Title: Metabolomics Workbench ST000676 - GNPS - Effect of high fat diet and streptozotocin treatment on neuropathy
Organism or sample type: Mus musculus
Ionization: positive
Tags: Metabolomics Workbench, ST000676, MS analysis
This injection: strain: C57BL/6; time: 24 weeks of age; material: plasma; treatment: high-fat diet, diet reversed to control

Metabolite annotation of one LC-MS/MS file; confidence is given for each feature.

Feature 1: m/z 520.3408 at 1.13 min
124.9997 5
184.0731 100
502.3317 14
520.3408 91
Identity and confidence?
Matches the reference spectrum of LPC 18:2: C26H50NO7P, ion [M+H]+. Double-bond position and branching are not determined.
Assigned peaks: 520.3408 = precursor; 502.3317 = C26H49NO6P+ (loss of H2O); 184.0731 = C5H15NO4P+; 124.9997 = C2H6O4P+

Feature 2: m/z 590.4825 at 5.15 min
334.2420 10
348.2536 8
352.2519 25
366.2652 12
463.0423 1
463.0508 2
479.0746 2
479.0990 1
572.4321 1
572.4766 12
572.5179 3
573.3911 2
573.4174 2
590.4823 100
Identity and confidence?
C33H68NO5S+; most likely C33H67NO5S as [M+H]+. No structure assigned. Class: Fatty Acyls.
Assigned peaks: 590.4823 = precursor; 366.2652 = C18H40NO4S+; 352.2519 = C17H38NO4S+; 348.2536 = C18H38NO3S+; 334.2420 = C17H36NO3S+
Ranked candidates for C33H67NO5S [M+H]+: 0.46 2-(hexadecanoylamino)-3-hydroxyheptadecane-1-sulfonic acid, CCCCCCCCCCCCCCCC(=O)NC(CS(=O)(=O)O)C(O)CCCCCCCCCCCCCC; 0.04 CC(C)CCCCCCCCCCCCC(=O)NC(CS(=O)(=O)O)C(O)CCCCCCCCCCCC(C)C (in silico); 0.50 not listed

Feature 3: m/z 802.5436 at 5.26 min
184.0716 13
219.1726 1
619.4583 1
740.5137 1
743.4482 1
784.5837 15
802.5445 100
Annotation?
phosphatidylcholine; PC 38:8; C46H76NO8P; [M+H]+. Only the total of carbons and double bonds is known.
Assigned peaks: 802.5445 = precursor; 219.1726 = C15H23O+; 184.0716 = C9H12O4+•
